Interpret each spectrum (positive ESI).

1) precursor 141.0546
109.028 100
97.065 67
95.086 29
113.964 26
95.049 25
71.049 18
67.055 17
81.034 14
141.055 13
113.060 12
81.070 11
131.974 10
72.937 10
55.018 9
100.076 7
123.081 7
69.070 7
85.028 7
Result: Ion C7H9O3+, likely [M+H]+ of C7H8O3; structure open. Confidence 0.97. RT 29 s.
Possible structures for C7H8O3 [M+H]+ (probability): 14% 2-Methoxyhydroquinone, COc1cc(O)ccc1O; 5% 3-Methoxycatechol, COc1cccc(O)c1O; 5% 4-methoxybenzene-1,3-diol, COc1ccc(O)cc1O; 4% 2-methoxyresorcinol, COc1c(O)cccc1O; 4% methyl (2E,4E)-6-oxohexa-2,4-dienoate, COC(=O)C=CC=CC=O; 68% other
Fragment ions: m/z 141.055 precursor; m/z 113.060 C6H9O2+ (CO lost); m/z 109.028 C6H5O2+ (CH4O lost); m/z 97.065 C6H9O+ (CO2 lost); m/z 95.049 C6H7O+ (CH2O2 lost); m/z 85.028 C4H5O2+ (C3H4O lost); m/z 81.034 C5H5O+ (C2H4O2 lost); m/z 71.049 C4H7O+ (C3H2O2 lost); m/z 69.070 C5H9+ (C2O3 lost); m/z 67.055 C5H7+ (C2H2O3 lost); m/z 55.018 C3H3O+ (C4H6O2 lost)

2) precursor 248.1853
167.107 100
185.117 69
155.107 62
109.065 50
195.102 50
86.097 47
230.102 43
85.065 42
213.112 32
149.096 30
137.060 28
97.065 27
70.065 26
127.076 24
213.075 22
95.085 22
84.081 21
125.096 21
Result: Ion formula C12H26NO4+; adduct and structure open. Confidence 0.94. RT 47 s.
Fragment ions: m/z 185.117 C10H17O3+ (C2H9NO lost); m/z 167.107 C10H15O2+ (C2H11NO2 lost); m/z 155.107 C9H15O2+ (C3H11NO2 lost); m/z 149.096 C10H13O+ (C2H13NO3 lost); m/z 127.076 C7H11O2+; m/z 125.096 C8H13O+; m/z 109.065 C7H9O+; m/z 97.065 C6H9O+; m/z 95.085 C7H11+; m/z 85.065 C5H9O+

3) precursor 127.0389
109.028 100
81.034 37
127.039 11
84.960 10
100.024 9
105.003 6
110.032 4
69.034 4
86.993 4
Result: Ion formula C6H7O3+; adduct and structure open. Confidence 1.00. RT 13 s.
Fragment ions: m/z 127.039 precursor; m/z 109.028 C6H5O2+ (H2O lost); m/z 81.034 C5H5O+ (CH2O2 lost); m/z 69.034 C4H5O+ (C2H2O2 lost)

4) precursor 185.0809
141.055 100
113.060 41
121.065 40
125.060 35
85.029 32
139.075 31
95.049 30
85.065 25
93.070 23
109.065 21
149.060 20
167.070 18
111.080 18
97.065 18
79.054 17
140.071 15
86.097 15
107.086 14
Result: Formula C9H12O4 ([M+H]+), rings plus double bonds: 4. No structure assigned. RT 31 s.
Fragment ions: m/z 167.070 C9H11O3+ (H2O lost); m/z 149.060 C9H9O2+ (2 H2O lost); m/z 141.055 C7H9O3+ (C2H4O lost); m/z 139.075 C8H11O2+ (CH2O2 lost); m/z 125.060 C7H9O2+ (C2H4O2 lost); m/z 121.065 C8H9O+ (CH2O2 + H2O lost); m/z 113.060 C6H9O2+ (C3H4O2 lost); m/z 111.080 C7H11O+ (C2H2O3 lost); m/z 109.065 C7H9O+ (C2H4O3 lost); m/z 107.086 C8H11+ (CH2O4 lost); m/z 97.065 C6H9O+ (C3H4O3 lost); m/z 95.049 C6H7O+ (C3H6O3 lost); m/z 93.070 C7H9+ (C2H4O4 lost); m/z 85.065 C5H9O+; m/z 85.029 C4H5O2+; m/z 79.054 C6H7+

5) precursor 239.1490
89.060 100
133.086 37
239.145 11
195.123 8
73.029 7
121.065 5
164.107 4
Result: Ion formula C10H23O6+; adduct and structure open. Likely class: Organooxygen compounds. Possibly formed in the source. Confidence 1.00. RT 40 s.
Fragment ions: m/z 195.123 C8H19O5+ (C2H4O lost); m/z 133.086 C6H13O3+; m/z 121.065 C8H9O+; m/z 89.060 C4H9O2+; m/z 73.029 C3H5O2+

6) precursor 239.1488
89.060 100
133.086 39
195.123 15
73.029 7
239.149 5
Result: Ion formula C10H23O6+; adduct and structure open. Likely class: Organooxygen compounds. Possibly formed in the source. Confidence 1.00. RT 3 s.
Fragment ions: m/z 239.149 precursor; m/z 195.123 C8H19O5+ (C2H4O lost); m/z 133.086 C6H13O3+; m/z 89.060 C4H9O2+; m/z 73.029 C3H5O2+

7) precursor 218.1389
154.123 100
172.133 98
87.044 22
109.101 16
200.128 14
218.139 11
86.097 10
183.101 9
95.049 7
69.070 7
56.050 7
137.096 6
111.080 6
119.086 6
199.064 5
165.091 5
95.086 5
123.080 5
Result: Ion formula C10H20NO4+; adduct and structure open. Likely class: Carboxylic acids and derivatives. Confidence 1.00. RT 57 s.
Fragment ions: m/z 218.139 precursor; m/z 200.128 C10H18NO3+ (H2O lost); m/z 183.101 C10H15O3+ (H2O + NH3 lost); m/z 172.133 C9H18NO2+ (CH2O2 lost); m/z 165.091 C10H13O2+ (2 H2O + NH3 lost); m/z 154.123 C9H16NO+ (CH2O2 + H2O lost); m/z 137.096 C9H13O+ (CH7NO3 lost); m/z 123.080 C8H11O+ (C2H9NO3 lost); m/z 119.086 C9H11+ (CH9NO4 lost); m/z 111.080 C7H11O+; m/z 109.101 C8H13+; m/z 95.086 C7H11+; m/z 95.049 C6H7O+; m/z 87.044 C4H7O2+; m/z 86.097 C5H12N+; m/z 69.070 C5H9+; m/z 56.050 C3H6N+

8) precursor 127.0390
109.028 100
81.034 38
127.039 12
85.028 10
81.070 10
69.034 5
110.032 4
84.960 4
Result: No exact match. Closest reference: 3,4-dihydroxyphenylglycol, OCC(O)c1ccc(O)c(O)c1 ([M+H-H2O]+ 153.0546), shifted by -26.0157 (-C2H2). Ion formula C6H7O3+. Treat the relationship as a lead only. RT 33 s.
Fragment ions: m/z 127.039 precursor; m/z 109.028 C6H5O2+ (H2O lost); m/z 85.028 C4H5O2+ (C2H2O lost); m/z 81.034 C5H5O+ (CH2O2 lost); m/z 69.034 C4H5O+ (C2H2O2 lost)

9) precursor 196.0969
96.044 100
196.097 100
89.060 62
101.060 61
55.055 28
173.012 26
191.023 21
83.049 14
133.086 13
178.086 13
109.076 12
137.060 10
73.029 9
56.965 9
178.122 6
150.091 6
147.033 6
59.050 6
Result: Ion formula C10H14NO3+; adduct and structure open. Confidence 0.99. RT 27 s.
Possible structures for C10H13NO3 [M+H]+ (probability): 8% 5-(4-oxo-1-pyridinyl)pentanoic acid, O=C(O)CCCCn1ccc(=O)cc1; 3% 5-(2-oxo-1-pyridinyl)pentanoic acid, O=C(O)CCCCn1ccccc1=O; 89% other
Fragment ions: m/z 196.097 precursor; m/z 178.086 C10H12NO2+ (H2O lost); m/z 150.091 C9H12NO+ (CH2O2 lost); m/z 137.060 C8H9O2+ (C2H5NO lost); m/z 101.060 C5H9O2+ (C5H5NO lost); m/z 96.044 C5H6NO+; m/z 89.060 C4H9O2+; m/z 83.049 C5H7O+; m/z 73.029 C3H5O2+; m/z 59.050 C3H7O+; m/z 55.055 C4H7+

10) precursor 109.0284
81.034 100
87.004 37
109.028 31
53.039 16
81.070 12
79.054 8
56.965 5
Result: Ion formula C6H5O2+; adduct and structure open. Confidence 1.00. RT 59 s.
Possible structures (probability): 27% 1,4-benzoquinone, O=C1C=CC(=O)C=C1 as [M+H]+; 10% 5-Hydroxymethyl-2-furancarboxaldehyde, O=Cc1ccc(CO)o1 as [M+H-H2O]+; 6% 1,2-Benzoquinone, O=C1C=CC=CC1=O as [M+H]+; 57% other
Fragment ions: m/z 109.028 precursor; m/z 81.034 C5H5O+ (CO lost); m/z 53.039 C4H5+ (C2O2 lost)

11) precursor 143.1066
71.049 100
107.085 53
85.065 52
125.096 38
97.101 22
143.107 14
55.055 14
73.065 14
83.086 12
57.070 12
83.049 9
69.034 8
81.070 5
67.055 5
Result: Ion formula C8H15O2+; adduct and structure open. Confidence 1.00. RT 56 s.
Fragment ions: m/z 143.107 precursor; m/z 125.096 C8H13O+ (H2O lost); m/z 107.085 C8H11+ (2 H2O lost); m/z 97.101 C7H13+ (CH2O2 lost); m/z 85.065 C5H9O+ (C3H6O lost); m/z 83.086 C6H11+ (C2H4O2 lost); m/z 83.049 C5H7O+ (C3H8O lost); m/z 81.070 C6H9+ (C2H6O2 lost); m/z 73.065 C4H9O+ (C4H6O lost); m/z 71.049 C4H7O+ (C4H8O lost); m/z 69.034 C4H5O+ (C4H10O lost); m/z 67.055 C5H7+ (C3H8O2 lost); m/z 57.070 C4H9+ (C4H6O2 lost); m/z 55.055 C4H7+ (C4H8O2 lost)

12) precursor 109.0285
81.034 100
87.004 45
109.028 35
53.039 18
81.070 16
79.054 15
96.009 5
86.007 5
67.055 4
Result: Ion formula C6H5O2+; adduct and structure open. Confidence 1.00. RT 37 s.
Possible structures (probability): 27% 1,4-benzoquinone, O=C1C=CC(=O)C=C1 as [M+H]+; 10% 5-Hydroxymethyl-2-furancarboxaldehyde, O=Cc1ccc(CO)o1 as [M+H-H2O]+; 6% 1,2-Benzoquinone, O=C1C=CC=CC1=O as [M+H]+; 57% other
Fragment ions: m/z 109.028 precursor; m/z 81.034 C5H5O+ (CO lost); m/z 53.039 C4H5+ (C2O2 lost)

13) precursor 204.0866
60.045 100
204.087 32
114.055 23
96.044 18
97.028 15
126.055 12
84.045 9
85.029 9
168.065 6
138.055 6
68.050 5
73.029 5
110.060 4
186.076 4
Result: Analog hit: Glucosamine | NC1C(O)OC(CO)C(O)C1O | [M+H-H2O]+ | delta +42.0106 | +C2H2O. Ion formula C8H14NO5+. The scaffold is a hypothesis. RT 6 s.
Fragment ions: m/z 204.087 precursor; m/z 186.076 C8H12NO4+ (H2O lost); m/z 168.065 C8H10NO3+ (2 H2O lost); m/z 138.055 C7H8NO2+ (CH6O3 lost); m/z 126.055 C6H8NO2+ (C2H6O3 lost); m/z 114.055 C5H8NO2+ (C3H6O3 lost); m/z 110.060 C6H8NO+ (C2H6O4 lost); m/z 97.028 C5H5O2+; m/z 96.044 C5H6NO+; m/z 85.029 C4H5O2+; m/z 84.045 C4H6NO+; m/z 73.029 C3H5O2+; m/z 68.050 C4H6N+; m/z 60.045 C2H6NO+

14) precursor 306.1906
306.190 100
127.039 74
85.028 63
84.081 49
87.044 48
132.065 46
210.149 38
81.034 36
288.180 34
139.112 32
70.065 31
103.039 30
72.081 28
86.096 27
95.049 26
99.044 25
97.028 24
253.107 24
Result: acylcarnitine; CAR 7:0;O2; C14H27NO6; [M+H]+. RT 47 s.
Fragment ions: m/z 306.190 precursor; m/z 288.180 C14H26NO5+ (H2O lost); m/z 210.149 C12H20NO2+ (C2H8O4 lost); m/z 139.112 C9H15O+; m/z 132.065 C5H10NO3+; m/z 127.039 C6H7O3+; m/z 103.039 C4H7O3+; m/z 99.044 C5H7O2+; m/z 97.028 C5H5O2+; m/z 95.049 C6H7O+; m/z 87.044 C4H7O2+; m/z 86.096 C5H12N+; m/z 85.028 C4H5O2+; m/z 84.081 C5H10N+; m/z 81.034 C5H5O+; m/z 72.081 C4H10N+; m/z 70.065 C4H8N+

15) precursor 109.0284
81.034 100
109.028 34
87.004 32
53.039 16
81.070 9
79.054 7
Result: Ion formula C6H5O2+; adduct and structure open. Confidence 1.00. RT 48 s.
Possible structures (probability): 27% 1,4-benzoquinone, O=C1C=CC(=O)C=C1 as [M+H]+; 10% 5-Hydroxymethyl-2-furancarboxaldehyde, O=Cc1ccc(CO)o1 as [M+H-H2O]+; 6% 1,2-Benzoquinone, O=C1C=CC=CC1=O as [M+H]+; 57% other
Fragment ions: m/z 109.028 precursor; m/z 81.034 C5H5O+ (CO lost); m/z 53.039 C4H5+ (C2O2 lost)

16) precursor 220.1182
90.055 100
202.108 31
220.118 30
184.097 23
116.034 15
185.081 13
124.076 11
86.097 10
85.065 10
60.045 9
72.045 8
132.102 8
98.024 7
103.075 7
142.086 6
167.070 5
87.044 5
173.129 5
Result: Ion formula C9H18NO5+; adduct and structure open. Confidence 1.00. RT 27 s.
Fragment ions: m/z 220.118 precursor; m/z 202.108 C9H16NO4+ (H2O lost); m/z 185.081 C9H13O4+ (H2O + NH3 lost); m/z 184.097 C9H14NO3+ (2 H2O lost); m/z 167.070 C9H11O3+ (2 H2O + NH3 lost); m/z 142.086 C7H12NO2+ (C2H6O3 lost); m/z 132.102 C6H14NO2+ (C3H4O3 lost); m/z 124.076 C7H10NO+ (C2H8O4 lost); m/z 116.034 C4H6NO3+; m/z 103.075 C5H11O2+; m/z 98.024 C4H4NO2+; m/z 90.055 C3H8NO2+; m/z 87.044 C4H7O2+; m/z 86.097 C5H12N+; m/z 85.065 C5H9O+; m/z 72.045 C3H6NO+; m/z 60.045 C2H6NO+

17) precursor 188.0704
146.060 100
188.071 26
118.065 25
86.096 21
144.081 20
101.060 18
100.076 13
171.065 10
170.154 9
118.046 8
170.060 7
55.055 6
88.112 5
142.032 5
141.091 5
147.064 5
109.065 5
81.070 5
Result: Ion formula C11H10NO2+; adduct and structure open. Confidence 0.99. RT 56 s.
Fragment ions: m/z 188.071 precursor; m/z 170.060 C11H8NO+ (H2O lost); m/z 146.060 C9H8NO+ (C2H2O lost); m/z 144.081 C10H10N+ (CO2 lost); m/z 118.065 C8H8N+ (C3H2O2 lost)

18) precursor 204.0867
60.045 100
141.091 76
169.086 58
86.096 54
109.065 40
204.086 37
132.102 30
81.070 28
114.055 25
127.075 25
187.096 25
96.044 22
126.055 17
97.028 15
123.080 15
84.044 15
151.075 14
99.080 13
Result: Ion formula C8H14NO5+; adduct and structure open. Confidence 1.00. RT 40 s.
Fragment ions: m/z 204.086 precursor; m/z 132.102 C6H14NO2+ (C2O3 lost); m/z 127.075 C7H11O2+ (CH3NO3 lost); m/z 126.055 C6H8NO2+ (C2H6O3 lost); m/z 114.055 C5H8NO2+ (C3H6O3 lost); m/z 109.065 C7H9O+ (CH5NO4 lost); m/z 99.080 C6H11O+; m/z 97.028 C5H5O2+; m/z 96.044 C5H6NO+; m/z 86.096 C5H12N+; m/z 84.044 C4H6NO+; m/z 81.070 C6H9+; m/z 60.045 C2H6NO+

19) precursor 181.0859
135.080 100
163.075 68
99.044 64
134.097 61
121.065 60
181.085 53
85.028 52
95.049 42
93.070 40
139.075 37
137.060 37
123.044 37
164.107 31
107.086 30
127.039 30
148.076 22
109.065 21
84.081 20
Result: Level 4: C10H13O3+. RT 33 s.
Fragment ions: m/z 181.085 precursor; m/z 163.075 C10H11O2+ (H2O lost); m/z 139.075 C8H11O2+ (C2H2O lost); m/z 137.060 C8H9O2+ (C2H4O lost); m/z 135.080 C9H11O+ (CH2O2 lost); m/z 127.039 C6H7O3+ (C4H6 lost); m/z 123.044 C7H7O2+ (C3H6O lost); m/z 121.065 C8H9O+ (C2H4O2 lost); m/z 109.065 C7H9O+ (C3H4O2 lost); m/z 107.086 C8H11+ (C2H2O3 lost); m/z 99.044 C5H7O2+ (C5H6O lost); m/z 95.049 C6H7O+ (C4H6O2 lost); m/z 93.070 C7H9+ (C3H4O3 lost); m/z 85.028 C4H5O2+ (C6H8O lost)

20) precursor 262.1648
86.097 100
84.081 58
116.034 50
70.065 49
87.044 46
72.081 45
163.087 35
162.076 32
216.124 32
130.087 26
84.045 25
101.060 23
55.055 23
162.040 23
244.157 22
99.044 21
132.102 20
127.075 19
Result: Best ion formula, uncertain: C12H24NO5+. Confidence 0.82. RT 34 s.
Fragment ions: m/z 216.124 C10H18NO4+ (C2H6O lost); m/z 162.076 C6H12NO4+; m/z 162.040 C5H8NO5+; m/z 132.102 C6H14NO2+; m/z 130.087 C6H12NO2+; m/z 127.075 C7H11O2+; m/z 116.034 C4H6NO3+; m/z 101.060 C5H9O2+; m/z 99.044 C5H7O2+; m/z 87.044 C4H7O2+; m/z 86.097 C5H12N+; m/z 84.081 C5H10N+; m/z 84.045 C4H6NO+; m/z 72.081 C4H10N+; m/z 70.065 C4H8N+; m/z 55.055 C4H7+

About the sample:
Source given for the study: environmental samples
Mass spectrometer: Q Exactive
Preparation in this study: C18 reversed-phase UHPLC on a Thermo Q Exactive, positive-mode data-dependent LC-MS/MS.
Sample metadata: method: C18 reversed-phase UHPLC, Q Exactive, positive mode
Dataset: EMP 500 Metabolomics
